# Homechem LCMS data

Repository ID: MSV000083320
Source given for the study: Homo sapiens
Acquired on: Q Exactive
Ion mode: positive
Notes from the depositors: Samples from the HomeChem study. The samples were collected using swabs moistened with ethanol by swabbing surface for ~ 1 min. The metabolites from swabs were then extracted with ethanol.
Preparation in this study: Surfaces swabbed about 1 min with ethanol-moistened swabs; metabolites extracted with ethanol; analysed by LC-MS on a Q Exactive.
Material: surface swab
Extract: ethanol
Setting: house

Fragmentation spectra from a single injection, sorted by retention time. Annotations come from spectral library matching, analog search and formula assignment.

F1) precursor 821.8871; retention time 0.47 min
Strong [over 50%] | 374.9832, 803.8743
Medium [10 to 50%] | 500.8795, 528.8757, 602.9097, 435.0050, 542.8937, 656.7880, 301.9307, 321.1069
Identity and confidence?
Composition C30H19Br2ClF3N3NaO6S+; not identified further. Class: Benzene and substituted derivatives. (p = 1.00)

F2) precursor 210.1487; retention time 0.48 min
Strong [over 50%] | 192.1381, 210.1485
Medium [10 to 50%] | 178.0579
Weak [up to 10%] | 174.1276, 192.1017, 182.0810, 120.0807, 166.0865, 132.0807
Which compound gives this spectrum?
Ion C12H20NO2+, likely [M+H]+ of C12H19NO2; structure open. (p = 0.74).
Peaks:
- 210.1485 = precursor
- 192.1381 = C12H18NO+
- 174.1276 = C12H16N+
- 166.0865 = C9H12NO2+
- 132.0807 = C9H10N+
- 120.0807 = C8H10N+

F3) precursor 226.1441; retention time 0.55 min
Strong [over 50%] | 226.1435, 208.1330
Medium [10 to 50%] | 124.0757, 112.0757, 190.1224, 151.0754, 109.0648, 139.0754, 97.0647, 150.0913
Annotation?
Ion C12H20NO3+, likely [M+H]+ of C12H19NO3; structure open. (p = 0.82).
Peaks:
- 226.1435 = precursor
- 208.1330 = C12H18NO2+
- 190.1224 = C12H16NO+
- 151.0754 = C9H11O2+
- 150.0913 = C9H12NO+
- 139.0754 = C8H11O2+
- 124.0757 = C7H10NO+
- 112.0757 = C6H10NO+
- 109.0648 = C7H9O+
- 97.0647 = C6H9O+

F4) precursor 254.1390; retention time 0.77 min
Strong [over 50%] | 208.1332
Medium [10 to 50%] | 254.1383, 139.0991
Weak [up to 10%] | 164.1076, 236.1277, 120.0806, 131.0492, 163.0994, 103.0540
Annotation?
Ion C13H20NO4+, likely [M+H]+ of C13H19NO4; structure open. Class: Carboxylic acids and derivatives. (p = 0.97).
Peaks:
- 254.1383 = precursor
- 236.1277 = C13H18NO3+
- 208.1332 = C12H18NO2+
- 164.1076 = C10H14NO+
- 131.0492 = C9H7O+
- 120.0806 = C8H10N+
- 103.0540 = C8H7+
Structure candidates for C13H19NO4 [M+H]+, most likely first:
- 2-[bis(2-hydroxyethyl)amino]-3-phenylpropanoic acid, O=C(O)C(Cc1ccccc1)N(CCO)CCO (0.39)
- other (0.61)

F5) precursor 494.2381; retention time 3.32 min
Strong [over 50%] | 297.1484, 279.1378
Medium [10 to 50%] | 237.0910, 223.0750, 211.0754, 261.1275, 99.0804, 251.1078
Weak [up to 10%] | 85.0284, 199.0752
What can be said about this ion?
Ion C25H36NO9+, likely [M+NH4]+ of C25H32O9; structure open. (p = 0.97).
Peaks:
- 297.1484 = C19H21O3+
- 261.1275 = C19H17O+
- 237.0910 = C16H13O2+
- 223.0750 = C15H11O2+
- 211.0754 = C14H11O2+
- 199.0752 = C13H11O2+
- 99.0804 = C6H11O+
- 85.0284 = C4H5O2+

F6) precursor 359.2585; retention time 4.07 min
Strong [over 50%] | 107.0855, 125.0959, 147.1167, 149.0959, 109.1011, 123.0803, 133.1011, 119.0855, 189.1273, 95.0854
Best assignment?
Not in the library, but it fragments like Normethandrone (CC1(O)CCC2C3CCC4=CC(=O)CCC4C3CCC21C) offset by +70.0419 = +C4H6O. That gives C23H34O3 ([M+H]+). Treat the relationship as a lead only.
Peaks:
- 189.1273 = C13H17O+
- 149.0959 = C10H13O+
- 147.1167 = C11H15+
- 119.0855 = C9H11+
- 109.1011 = C8H13+
- 107.0855 = C8H11+
- 95.0854 = C7H11+

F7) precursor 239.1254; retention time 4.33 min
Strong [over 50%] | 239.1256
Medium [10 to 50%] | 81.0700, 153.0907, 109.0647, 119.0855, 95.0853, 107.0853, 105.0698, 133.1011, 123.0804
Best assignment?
Composition C11H20NaO4+; not identified further. Another ion of the same compound would help confirm this. (p = 0.95).
Peaks:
- 239.1256 = precursor
- 153.0907 = C9H13O2+
- 119.0855 = C9H11+
- 109.0647 = C7H9O+
- 107.0853 = C8H11+
- 105.0698 = C8H9+
- 95.0853 = C7H11+
- 81.0700 = C6H9+

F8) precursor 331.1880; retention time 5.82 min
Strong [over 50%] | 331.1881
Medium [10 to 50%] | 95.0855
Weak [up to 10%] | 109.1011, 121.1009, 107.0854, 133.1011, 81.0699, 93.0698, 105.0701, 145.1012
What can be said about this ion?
Composition C18H28NaO4+; not identified further. Another ion of the same compound would help confirm this. (p = 0.98).
Peaks:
- 331.1881 = precursor
- 145.1012 = C11H13+
- 109.1011 = C8H13+
- 107.0854 = C8H11+
- 105.0701 = C8H9+
- 95.0855 = C7H11+
- 93.0698 = C7H9+
- 81.0699 = C6H9+

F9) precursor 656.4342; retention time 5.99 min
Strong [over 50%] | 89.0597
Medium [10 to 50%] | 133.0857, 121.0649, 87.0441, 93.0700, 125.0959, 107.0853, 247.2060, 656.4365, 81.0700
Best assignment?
Composition C33H63NNaO10+; not identified further. Another ion of the same compound would help confirm this. (p = 0.98).
Peaks:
- 656.4365 = precursor
- 247.2060 = C17H27O+
- 121.0649 = C8H9O+
- 107.0853 = C8H11+
- 93.0700 = C7H9+
- 89.0597 = C4H9O2+
- 87.0441 = C4H7O2+
- 81.0700 = C6H9+

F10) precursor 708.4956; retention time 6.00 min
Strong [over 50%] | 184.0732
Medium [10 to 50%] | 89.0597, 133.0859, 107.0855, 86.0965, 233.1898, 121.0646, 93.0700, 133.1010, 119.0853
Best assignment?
ether phosphatidylcholine; PC O-32:6; C40H70NO7P; [M+H]+.
Peaks:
- 233.1898 = C16H25O+
- 184.0732 = C5H15NO4P+
- 121.0646 = C8H9O+
- 119.0853 = C9H11+
- 107.0855 = C8H11+
- 93.0700 = C7H9+
- 86.0965 = C5H12N+

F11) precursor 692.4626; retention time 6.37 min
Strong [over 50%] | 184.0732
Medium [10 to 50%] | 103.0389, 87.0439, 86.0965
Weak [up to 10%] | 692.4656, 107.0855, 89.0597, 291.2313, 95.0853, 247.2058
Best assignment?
Precursor ion composition C39H67NO7P+; no structure assigned.
Peaks:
- 692.4656 = precursor
- 291.2313 = C19H31O2+
- 247.2058 = C17H27O+
- 184.0732 = C5H15NO4P+
- 107.0855 = C8H11+
- 103.0389 = C4H7O3+
- 95.0853 = C7H11+
- 87.0439 = C4H7O2+
- 86.0965 = C5H12N+

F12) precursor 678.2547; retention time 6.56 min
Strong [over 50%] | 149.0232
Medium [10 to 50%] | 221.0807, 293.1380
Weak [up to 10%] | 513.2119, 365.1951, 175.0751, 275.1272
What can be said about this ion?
Ion C36H40NO12+, likely [M+NH4]+ of C36H36O12; structure open. (p = 0.96).
Peaks:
- 513.2119 = C28H33O9+
- 365.1951 = C20H29O6+
- 293.1380 = C16H21O5+
- 275.1272 = C16H19O4+
- 221.0807 = C12H13O4+
- 175.0751 = C11H11O2+
- 149.0232 = C8H5O3+
Structure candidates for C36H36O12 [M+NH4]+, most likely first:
- O=C1OCCCCOC(=O)c2ccc(cc2)C(=O)OCCCCOC(=O)c2ccc(cc2)C(=O)OCCCCOC(=O)c2ccc1cc2 (0.10)
- other (0.90)

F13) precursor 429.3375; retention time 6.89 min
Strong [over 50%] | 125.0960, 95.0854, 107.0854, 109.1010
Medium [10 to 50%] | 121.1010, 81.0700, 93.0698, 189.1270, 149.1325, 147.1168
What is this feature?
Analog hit: Lithocholic acid | CC(CCC(=O)O)C1CCC2C3CCC4CC(O)CCC4(C)C3CCC12C | [M+H-H2O]+ | delta +70.0419 | +C4H6O. That gives C28H45O3+. The formula is firmer than the structure.
Peaks:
- 189.1270 = C13H17O+
- 149.1325 = C11H17+
- 147.1168 = C11H15+
- 109.1010 = C8H13+
- 107.0854 = C8H11+
- 95.0854 = C7H11+
- 93.0698 = C7H9+
- 81.0700 = C6H9+

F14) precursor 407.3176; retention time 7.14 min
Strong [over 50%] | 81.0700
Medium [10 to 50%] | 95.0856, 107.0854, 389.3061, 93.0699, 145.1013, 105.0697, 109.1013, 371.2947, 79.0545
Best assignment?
C25H42O4, [M+H]+: Methyl Deoxycholate or an isomer (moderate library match). C12CCC(C(C)CCC(=O)OC)C1(C)C(O)CC1C2CCC2CC(O)CCC21C. Class: Lipids and lipid-like molecules / Steroids and steroid derivatives.
Peaks:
- 145.1013 = C11H13+
- 109.1013 = C8H13+
- 107.0854 = C8H11+
- 105.0697 = C8H9+
- 95.0856 = C7H11+
- 93.0699 = C7H9+
- 81.0700 = C6H9+
- 79.0545 = C6H7+

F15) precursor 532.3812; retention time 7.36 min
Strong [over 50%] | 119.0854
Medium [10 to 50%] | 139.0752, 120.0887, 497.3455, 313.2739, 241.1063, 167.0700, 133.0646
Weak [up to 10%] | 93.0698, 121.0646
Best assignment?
Ion C28H54NO8+, likely [M+NH4]+ of C28H50O8; structure open. (p = 0.96).
Peaks:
- 497.3455 = C28H49O7+
- 313.2739 = C19H37O3+
- 241.1063 = C12H17O5+
- 167.0700 = C9H11O3+
- 139.0752 = C8H11O2+
- 133.0646 = C9H9O+
- 121.0646 = C8H9O+
- 119.0854 = C9H11+
- 93.0698 = C7H9+

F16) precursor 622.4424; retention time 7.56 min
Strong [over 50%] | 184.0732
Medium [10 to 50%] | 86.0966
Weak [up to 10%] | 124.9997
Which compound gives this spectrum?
Fragments are those of a phosphatidylcholine. Mass fits PC 24:0, C32H64NO8P, as [M+H]+.
Peaks:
- 184.0732 = C5H15NO4P+
- 124.9997 = C2H6O4P+
- 86.0966 = C5H12N+

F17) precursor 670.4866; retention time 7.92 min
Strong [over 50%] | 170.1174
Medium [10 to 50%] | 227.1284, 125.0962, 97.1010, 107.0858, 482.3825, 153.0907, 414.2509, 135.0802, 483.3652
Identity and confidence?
Ion C37H68NO9+, likely [M+H]+ of C37H67NO9; structure open. Class: Glycerolipids. (p = 0.98).
Peaks:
- 482.3825 = C28H52NO5+
- 227.1284 = C12H19O4+
- 170.1174 = C9H16NO2+
- 153.0907 = C9H13O2+
- 107.0858 = C8H11+
- 97.1010 = C7H13+

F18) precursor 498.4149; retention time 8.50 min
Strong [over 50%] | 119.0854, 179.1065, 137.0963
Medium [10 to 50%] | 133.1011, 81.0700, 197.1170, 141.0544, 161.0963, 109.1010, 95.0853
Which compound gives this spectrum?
Ion formula probably C29H56NO5+. (p = 0.56).
Peaks:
- 197.1170 = C11H17O3+
- 179.1065 = C11H15O2+
- 161.0963 = C11H13O+
- 141.0544 = C7H9O3+
- 137.0963 = C9H13O+
- 119.0854 = C9H11+
- 109.1010 = C8H13+
- 95.0853 = C7H11+
- 81.0700 = C6H9+

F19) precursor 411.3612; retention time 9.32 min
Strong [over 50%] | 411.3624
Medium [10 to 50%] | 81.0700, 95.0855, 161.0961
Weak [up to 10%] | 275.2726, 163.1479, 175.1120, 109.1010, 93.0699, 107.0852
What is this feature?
Ion formula probably C29H47O+. (p = 0.89).
Peaks:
- 411.3624 = precursor
- 275.2726 = C20H35+
- 175.1120 = C12H15O+
- 163.1479 = C12H19+
- 161.0961 = C11H13O+
- 109.1010 = C8H13+
- 107.0852 = C8H11+
- 95.0855 = C7H11+
- 93.0699 = C7H9+
- 81.0700 = C6H9+
